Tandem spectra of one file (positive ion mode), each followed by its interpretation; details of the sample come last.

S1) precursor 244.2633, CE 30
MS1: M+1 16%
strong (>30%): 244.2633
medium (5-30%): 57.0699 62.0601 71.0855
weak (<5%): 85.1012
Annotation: Likely formula C15H33NO ([M+H]+, ion C15H34NO+). RT = 285 s.
Ranked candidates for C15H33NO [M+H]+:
0.16 2-(tridecan-2-ylamino)ethanol, CCCCCCCCCCCC(C)NCCO
0.84 other
Peak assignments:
m/z 57.0699 C4H9+
m/z 62.0601 C2H8NO+
m/z 71.0855 C5H11+
m/z 85.1012 C6H13+
m/z 244.2633 precursor

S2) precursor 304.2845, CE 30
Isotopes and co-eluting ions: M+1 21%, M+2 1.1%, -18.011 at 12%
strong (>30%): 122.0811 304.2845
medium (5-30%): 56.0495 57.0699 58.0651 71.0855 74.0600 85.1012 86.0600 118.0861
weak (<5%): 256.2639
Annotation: Ion formula C17H38NO3+; adduct and structure open. RT = 287 s.
Peak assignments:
m/z 56.0495 C3H6N+
m/z 57.0699 C4H9+
m/z 58.0651 C3H8N+
m/z 71.0855 C5H11+
m/z 74.0600 C3H8NO+
m/z 85.1012 C6H13+
m/z 86.0600 C4H8NO+
m/z 118.0861 C5H12NO2+
m/z 122.0811 C4H12NO3+
m/z 256.2639 C16H34NO+ loss of CH4O2
m/z 304.2845 precursor

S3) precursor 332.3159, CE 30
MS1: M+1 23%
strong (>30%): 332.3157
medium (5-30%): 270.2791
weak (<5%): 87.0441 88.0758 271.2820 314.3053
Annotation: Likely formula C19H41NO3 ([M+H]+, ion C19H42NO3+). RT = 289 s.
Ranked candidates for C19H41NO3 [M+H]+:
0.16 CCCCCCCCCCCCCN(CCO)CCOCCO (in silico)
0.84 other
Peak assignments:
m/z 87.0441 C4H7O2+
m/z 88.0758 C4H10NO+
m/z 270.2791 C17H36NO+ loss of C2H6O2
m/z 314.3053 C19H40NO2+ loss of H2O
m/z 332.3157 precursor

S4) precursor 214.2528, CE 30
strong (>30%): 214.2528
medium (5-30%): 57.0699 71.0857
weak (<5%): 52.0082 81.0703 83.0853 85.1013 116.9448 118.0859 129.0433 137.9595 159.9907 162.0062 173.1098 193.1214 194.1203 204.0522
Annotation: Ion formula C14H32N+; adduct and structure open. Class: Organonitrogen compounds. RT = 289 s.
Peak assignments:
m/z 57.0699 C4H9+
m/z 71.0857 C5H11+
m/z 83.0853 C6H11+
m/z 85.1013 C6H13+
m/z 214.2528 precursor

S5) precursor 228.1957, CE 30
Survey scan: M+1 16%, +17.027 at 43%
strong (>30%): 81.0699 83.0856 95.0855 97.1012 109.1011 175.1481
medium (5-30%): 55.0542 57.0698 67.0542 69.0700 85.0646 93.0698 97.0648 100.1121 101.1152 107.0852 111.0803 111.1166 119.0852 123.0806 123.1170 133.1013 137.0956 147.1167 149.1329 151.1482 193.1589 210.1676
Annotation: Ion formula C13H26NO2+; adduct and structure open. Class: Fatty Acyls. RT = 290 s.
Peak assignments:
m/z 55.0542 C4H7+
m/z 57.0698 C4H9+
m/z 67.0542 C5H7+
m/z 69.0700 C5H9+
m/z 81.0699 C6H9+
m/z 83.0856 C6H11+
m/z 85.0646 C5H9O+
m/z 93.0698 C7H9+
m/z 95.0855 C7H11+
m/z 97.0648 C6H9O+
m/z 97.1012 C7H13+
m/z 100.1121 C6H14N+
m/z 107.0852 C8H11+
m/z 109.1011 C8H13+
m/z 111.0803 C7H11O+
m/z 111.1166 C8H15+
m/z 119.0852 C9H11+
m/z 123.0806 C8H11O+
m/z 123.1170 C9H15+
m/z 133.1013 C10H13+ loss of C3H13NO2
m/z 147.1167 C11H15+ loss of C2H11NO2
m/z 149.1329 C11H17+ loss of C2H9NO2
m/z 151.1482 C11H19+ loss of C2H7NO2
m/z 175.1481 C13H19+ loss of 2 H2O + NH3
m/z 193.1589 C13H21O+ loss of H2O + NH3

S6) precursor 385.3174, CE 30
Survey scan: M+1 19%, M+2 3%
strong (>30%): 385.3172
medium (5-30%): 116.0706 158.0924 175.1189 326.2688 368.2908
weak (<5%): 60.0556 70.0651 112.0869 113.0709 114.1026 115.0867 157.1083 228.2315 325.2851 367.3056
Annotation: Likely formula C20H40N4O3 ([M+H]+, ion C20H41N4O3+). Class: Carboxylic acids and derivatives. RT = 290 s.
Ranked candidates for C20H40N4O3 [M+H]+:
0.21 C14:0 N-Acyl Arginine, CCCCCCCCCCCCCC(=O)NC(CCCN=C(N)N)C(=O)O
0.79 other
Peak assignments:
m/z 70.0651 C4H8N+
m/z 112.0869 C5H10N3+
m/z 113.0709 C5H9N2O+
m/z 114.1026 C5H12N3+
m/z 115.0867 C5H11N2O+
m/z 116.0706 C5H10NO2+
m/z 157.1083 C6H13N4O+
m/z 158.0924 C6H12N3O2+
m/z 175.1189 C6H15N4O2+
m/z 228.2315 C14H30NO+
m/z 325.2851 C19H37N2O2+ loss of CH4N2O
m/z 326.2688 C19H36NO3+ loss of CH5N3
m/z 367.3056 C20H39N4O2+ loss of H2O
m/z 368.2908 C20H38N3O3+ loss of NH3
m/z 385.3172 precursor

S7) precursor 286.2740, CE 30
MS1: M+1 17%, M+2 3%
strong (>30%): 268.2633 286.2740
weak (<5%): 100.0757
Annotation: Likely formula C17H35NO2 ([M+H]+, ion C17H36NO2+). RT = 292 s.
Peak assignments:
m/z 100.0757 C5H10NO+
m/z 268.2633 C17H34NO+ loss of H2O
m/z 286.2740 precursor

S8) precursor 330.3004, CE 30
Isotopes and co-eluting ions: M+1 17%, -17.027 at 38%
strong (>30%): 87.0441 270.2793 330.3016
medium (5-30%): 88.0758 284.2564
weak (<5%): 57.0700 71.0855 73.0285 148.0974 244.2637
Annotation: Ion formula C19H40NO3+; adduct and structure open. RT = 294 s.
Ranked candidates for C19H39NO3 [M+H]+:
0.14 CCCCCCCCCCCCCN(CCO)CCOC(C)=O (in silico)
0.86 other
Peak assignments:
m/z 57.0700 C4H9+
m/z 71.0855 C5H11+
m/z 73.0285 C3H5O2+
m/z 87.0441 C4H7O2+
m/z 88.0758 C4H10NO+
m/z 148.0974 C6H14NO3+
m/z 244.2637 C15H34NO+ loss of C4H6O2
m/z 270.2793 C17H36NO+ loss of C2H4O2
m/z 330.3016 precursor

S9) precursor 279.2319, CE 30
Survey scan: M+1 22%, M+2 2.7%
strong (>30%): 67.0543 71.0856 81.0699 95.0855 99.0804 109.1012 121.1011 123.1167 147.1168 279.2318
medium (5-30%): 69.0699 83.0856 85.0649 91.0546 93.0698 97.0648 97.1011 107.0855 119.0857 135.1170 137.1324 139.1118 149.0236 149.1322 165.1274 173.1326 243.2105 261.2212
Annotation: Ion formula C18H31O2+; adduct and structure open. Class: Fatty Acyls. RT = 296 s.
Peak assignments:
m/z 67.0543 C5H7+
m/z 69.0699 C5H9+
m/z 71.0856 C5H11+
m/z 81.0699 C6H9+
m/z 83.0856 C6H11+
m/z 85.0649 C5H9O+
m/z 91.0546 C7H7+
m/z 93.0698 C7H9+
m/z 95.0855 C7H11+
m/z 97.0648 C6H9O+
m/z 97.1011 C7H13+
m/z 99.0804 C6H11O+
m/z 107.0855 C8H11+
m/z 109.1012 C8H13+
m/z 119.0857 C9H11+
m/z 121.1011 C9H13+
m/z 123.1167 C9H15+
m/z 135.1170 C10H15+
m/z 137.1324 C10H17+
m/z 139.1118 C9H15O+
m/z 147.1168 C11H15+
m/z 149.1322 C11H17+
m/z 165.1274 C11H17O+
m/z 243.2105 C18H27+ loss of 2 H2O
m/z 261.2212 C18H29O+ loss of H2O
m/z 279.2318 precursor

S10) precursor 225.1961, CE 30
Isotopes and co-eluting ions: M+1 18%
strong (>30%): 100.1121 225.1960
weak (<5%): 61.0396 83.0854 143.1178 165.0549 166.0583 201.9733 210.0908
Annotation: Best structure, with high confidence: Dicyclohexylurea, O=C(NC1CCCCC1)NC1CCCCC1 (C13H24N2O, [M+H]+). Class: Organic carbonic acids and derivatives. RT = 297 s.
Ranked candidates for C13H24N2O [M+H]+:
0.94 Dicyclohexylurea, O=C(NC1CCCCC1)NC1CCCCC1
0.06 other
Peak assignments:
m/z 83.0854 C6H11+ from *C1CCCCC1
m/z 100.1121 C6H14N+ from *NC1CCCCC1
m/z 143.1178 C7H15N2O+ from *NC(=O)NC1CCCCC1
m/z 225.1960 precursor

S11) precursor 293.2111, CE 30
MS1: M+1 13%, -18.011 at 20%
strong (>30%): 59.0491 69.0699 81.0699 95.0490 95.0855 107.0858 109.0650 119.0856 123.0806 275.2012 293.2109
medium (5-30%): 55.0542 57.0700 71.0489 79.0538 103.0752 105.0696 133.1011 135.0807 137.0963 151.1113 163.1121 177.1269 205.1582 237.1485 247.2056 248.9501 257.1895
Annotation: Ion formula C18H29O3+; adduct and structure open. RT = 299 s.
Peak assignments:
m/z 55.0542 C4H7+
m/z 57.0700 C4H9+
m/z 59.0491 C3H7O+
m/z 69.0699 C5H9+
m/z 71.0489 C4H7O+
m/z 79.0538 C6H7+
m/z 81.0699 C6H9+
m/z 95.0490 C6H7O+
m/z 95.0855 C7H11+
m/z 103.0752 C5H11O2+
m/z 105.0696 C8H9+
m/z 107.0858 C8H11+
m/z 109.0650 C7H9O+
m/z 119.0856 C9H11+
m/z 123.0806 C8H11O+
m/z 133.1011 C10H13+
m/z 135.0807 C9H11O+
m/z 137.0963 C9H13O+
m/z 151.1113 C10H15O+
m/z 163.1121 C11H15O+
m/z 177.1269 C12H17O+
m/z 205.1582 C14H21O+ loss of C4H8O2
m/z 237.1485 C14H21O3+ loss of C4H8
m/z 247.2056 C17H27O+ loss of CH2O2
m/z 257.1895 C18H25O+ loss of 2 H2O
m/z 275.2012 C18H27O2+ loss of H2O
m/z 293.2109 precursor

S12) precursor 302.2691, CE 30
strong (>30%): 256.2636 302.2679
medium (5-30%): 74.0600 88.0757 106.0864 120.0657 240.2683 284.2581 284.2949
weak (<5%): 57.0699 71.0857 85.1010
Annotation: Likely formula C17H35NO3 ([M+H]+, ion C17H36NO3+). Class: Carboxylic acids and derivatives. RT = 300 s.
Peak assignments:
m/z 57.0699 C4H9+
m/z 71.0857 C5H11+
m/z 74.0600 C3H8NO+
m/z 85.1010 C6H13+
m/z 88.0757 C4H10NO+
m/z 106.0864 C4H12NO2+
m/z 120.0657 C4H10NO3+
m/z 240.2683 C16H34N+ loss of CH2O3
m/z 256.2636 C16H34NO+ loss of CH2O2
m/z 284.2581 C17H34NO2+ loss of H2O
m/z 302.2679 precursor

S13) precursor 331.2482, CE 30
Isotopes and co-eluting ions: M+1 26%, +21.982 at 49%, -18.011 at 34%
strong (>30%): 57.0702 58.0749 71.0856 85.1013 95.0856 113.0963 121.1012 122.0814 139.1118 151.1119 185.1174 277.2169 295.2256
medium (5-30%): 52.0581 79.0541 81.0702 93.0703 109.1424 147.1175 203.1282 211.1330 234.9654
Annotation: Likely formula C18H34O5 ([M+H]+, ion C18H35O5+). Class: Fatty Acyls. RT = 301 s.
Peak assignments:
m/z 57.0702 C4H9+
m/z 71.0856 C5H11+
m/z 79.0541 C6H7+
m/z 81.0702 C6H9+
m/z 85.1013 C6H13+
m/z 93.0703 C7H9+
m/z 95.0856 C7H11+
m/z 113.0963 C7H13O+
m/z 121.1012 C9H13+
m/z 139.1118 C9H15O+
m/z 147.1175 C11H15+
m/z 151.1119 C10H15O+
m/z 185.1174 C10H17O3+
m/z 203.1282 C10H19O4+
m/z 277.2169 C18H29O2+ loss of 3 H2O

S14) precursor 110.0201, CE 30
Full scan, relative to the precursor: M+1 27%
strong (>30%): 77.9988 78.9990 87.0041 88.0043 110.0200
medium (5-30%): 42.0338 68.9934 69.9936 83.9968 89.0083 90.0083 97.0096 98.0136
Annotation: No confident match or formula. RT = 302 s

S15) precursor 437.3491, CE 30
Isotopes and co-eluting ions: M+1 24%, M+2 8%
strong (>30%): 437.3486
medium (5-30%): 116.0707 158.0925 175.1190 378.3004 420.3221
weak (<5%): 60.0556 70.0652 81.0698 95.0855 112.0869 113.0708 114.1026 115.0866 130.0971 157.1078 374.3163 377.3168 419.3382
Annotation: Likely formula C24H44N4O3 ([M+H]+, ion C24H45N4O3+). Class: Carboxylic acids and derivatives. RT = 302 s.
Peak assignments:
m/z 70.0652 C4H8N+
m/z 81.0698 C6H9+
m/z 95.0855 C7H11+
m/z 112.0869 C5H10N3+
m/z 113.0708 C5H9N2O+
m/z 114.1026 C5H12N3+
m/z 115.0866 C5H11N2O+
m/z 116.0707 C5H10NO2+
m/z 130.0971 C5H12N3O+
m/z 157.1078 C6H13N4O+
m/z 158.0925 C6H12N3O2+
m/z 175.1190 C6H15N4O2+
m/z 374.3163 C23H40N3O+ loss of CH5NO2
m/z 377.3168 C23H41N2O2+ loss of CH4N2O
m/z 378.3004 C23H40NO3+ loss of CH5N3
m/z 419.3382 C24H43N4O2+ loss of H2O
m/z 420.3221 C24H42N3O3+ loss of NH3
m/z 437.3486 precursor

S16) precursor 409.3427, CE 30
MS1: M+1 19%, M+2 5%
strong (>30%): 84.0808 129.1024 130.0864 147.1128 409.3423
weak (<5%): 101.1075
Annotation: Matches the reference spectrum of FA 18:2 amide of lysine: C24H44N2O3, ion [M+H]+. Class: N-acyl amide. RT = 302 s.
Peak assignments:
m/z 84.0808 C5H10N+
m/z 101.1075 C5H13N2+
m/z 129.1024 C6H13N2O+
m/z 130.0864 C6H12NO2+
m/z 147.1128 C6H15N2O2+
m/z 409.3423 precursor

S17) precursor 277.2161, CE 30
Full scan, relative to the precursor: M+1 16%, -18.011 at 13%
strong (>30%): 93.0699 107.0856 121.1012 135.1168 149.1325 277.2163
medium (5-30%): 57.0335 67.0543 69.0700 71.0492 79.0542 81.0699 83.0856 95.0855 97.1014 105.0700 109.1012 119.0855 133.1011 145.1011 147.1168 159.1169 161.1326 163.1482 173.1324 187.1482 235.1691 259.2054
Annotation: Ion formula C18H29O2+; adduct and structure open. RT = 304 s.
Peak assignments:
m/z 57.0335 C3H5O+
m/z 67.0543 C5H7+
m/z 69.0700 C5H9+
m/z 71.0492 C4H7O+
m/z 79.0542 C6H7+
m/z 81.0699 C6H9+
m/z 83.0856 C6H11+
m/z 93.0699 C7H9+
m/z 95.0855 C7H11+
m/z 97.1014 C7H13+
m/z 105.0700 C8H9+
m/z 107.0856 C8H11+
m/z 109.1012 C8H13+
m/z 119.0855 C9H11+
m/z 121.1012 C9H13+
m/z 133.1011 C10H13+
m/z 135.1168 C10H15+
m/z 145.1011 C11H13+
m/z 147.1168 C11H15+
m/z 149.1325 C11H17+
m/z 159.1169 C12H15+
m/z 161.1326 C12H17+
m/z 163.1482 C12H19+
m/z 173.1324 C13H17+
m/z 187.1482 C14H19+ loss of C4H10O2
m/z 235.1691 C15H23O2+ loss of C3H6
m/z 259.2054 C18H27O+ loss of H2O
m/z 277.2163 precursor

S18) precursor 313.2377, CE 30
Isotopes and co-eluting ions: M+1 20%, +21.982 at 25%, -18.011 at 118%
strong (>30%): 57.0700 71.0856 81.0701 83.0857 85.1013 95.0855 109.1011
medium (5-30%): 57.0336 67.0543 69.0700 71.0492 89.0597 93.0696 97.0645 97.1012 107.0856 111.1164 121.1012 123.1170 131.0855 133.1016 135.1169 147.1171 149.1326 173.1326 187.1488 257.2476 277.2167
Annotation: Ion formula C18H33O4+; adduct and structure open. RT = 304 s.
Peak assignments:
m/z 57.0336 C3H5O+
m/z 57.0700 C4H9+
m/z 67.0543 C5H7+
m/z 69.0700 C5H9+
m/z 71.0492 C4H7O+
m/z 71.0856 C5H11+
m/z 81.0701 C6H9+
m/z 83.0857 C6H11+
m/z 85.1013 C6H13+
m/z 93.0696 C7H9+
m/z 95.0855 C7H11+
m/z 97.0645 C6H9O+
m/z 97.1012 C7H13+
m/z 107.0856 C8H11+
m/z 109.1011 C8H13+
m/z 111.1164 C8H15+
m/z 121.1012 C9H13+
m/z 123.1170 C9H15+
m/z 131.0855 C10H11+
m/z 133.1016 C10H13+
m/z 135.1169 C10H15+
m/z 147.1171 C11H15+
m/z 149.1326 C11H17+
m/z 257.2476 C16H33O2+ loss of C2O2
m/z 277.2167 C18H29O2+ loss of 2 H2O

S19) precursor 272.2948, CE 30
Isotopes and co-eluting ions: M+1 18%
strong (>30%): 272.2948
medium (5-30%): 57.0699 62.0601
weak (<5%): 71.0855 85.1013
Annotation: Likely formula C17H37NO ([M+H]+, ion C17H38NO+). RT = 305 s.
Ranked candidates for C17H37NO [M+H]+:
0.12 CCCCCCCCCCCCCC(C)NCCO (in silico)
0.10 2-pentadecoxyethanamine, CCCCCCCCCCCCCCCOCCN
0.78 other
Peak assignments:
m/z 57.0699 C4H9+
m/z 62.0601 C2H8NO+
m/z 71.0855 C5H11+
m/z 85.1013 C6H13+
m/z 272.2948 precursor

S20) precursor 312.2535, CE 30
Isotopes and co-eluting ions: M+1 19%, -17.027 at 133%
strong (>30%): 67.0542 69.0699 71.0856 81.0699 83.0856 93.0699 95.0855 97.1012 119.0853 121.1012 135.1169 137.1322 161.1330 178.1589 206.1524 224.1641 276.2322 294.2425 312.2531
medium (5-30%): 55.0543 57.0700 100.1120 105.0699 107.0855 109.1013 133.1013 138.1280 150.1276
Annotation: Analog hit: FA 16:1 | [M+H]+ | delta +57.0215 | +C2H3NO. (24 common, 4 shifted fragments) That gives C18H33NO3 ([M+H]+). The scaffold is a hypothesis. RT = 306 s.
Peak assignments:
m/z 55.0543 C4H7+
m/z 57.0700 C4H9+
m/z 67.0542 C5H7+
m/z 69.0699 C5H9+
m/z 71.0856 C5H11+
m/z 81.0699 C6H9+
m/z 83.0856 C6H11+
m/z 93.0699 C7H9+
m/z 95.0855 C7H11+
m/z 97.1012 C7H13+
m/z 107.0855 C8H11+
m/z 109.1013 C8H13+
m/z 121.1012 C9H13+
m/z 135.1169 C10H15+
m/z 137.1322 C10H17+
m/z 224.1641 C13H22NO2+ loss of C5H12O
m/z 276.2322 C18H30NO+ loss of 2 H2O
m/z 294.2425 C18H32NO2+ loss of H2O
m/z 312.2531 precursor

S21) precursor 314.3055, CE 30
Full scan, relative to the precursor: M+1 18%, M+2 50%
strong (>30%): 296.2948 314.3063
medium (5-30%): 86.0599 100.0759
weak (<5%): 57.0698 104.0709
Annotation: Likely formula C19H39NO2 ([M+H]+, ion C19H40NO2+). RT = 307 s.
Peak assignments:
m/z 57.0698 C4H9+
m/z 86.0599 C4H8NO+
m/z 100.0759 C5H10NO+
m/z 104.0709 C4H10NO2+
m/z 296.2948 C19H38NO+ loss of H2O
m/z 314.3063 precursor

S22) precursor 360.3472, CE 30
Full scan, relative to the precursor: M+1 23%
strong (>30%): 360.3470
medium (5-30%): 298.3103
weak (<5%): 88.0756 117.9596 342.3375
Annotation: Likely formula C21H45NO3 ([M+H]+, ion C21H46NO3+). RT = 308 s.
Ranked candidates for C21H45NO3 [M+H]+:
0.21 CCCCCCCCCCCCCCCN(CCO)CCOCCO (in silico)
0.79 other
Peak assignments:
m/z 88.0756 C4H10NO+
m/z 298.3103 C19H40NO+ loss of C2H6O2
m/z 342.3375 C21H44NO2+ loss of H2O
m/z 360.3470 precursor

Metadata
Organism or sample type: Lacticaseibacillus casei
Instrument: Thermo Orbitrap Exploris 120
Method: positive ion mode, reversed phase
Medium: MRS
Material: bacterial cells
Dose: 1.5 mM
Treatment: hydrogen peroxide oxidative stress
Time: 2 hours
Genotype: evolved strain
Dataset: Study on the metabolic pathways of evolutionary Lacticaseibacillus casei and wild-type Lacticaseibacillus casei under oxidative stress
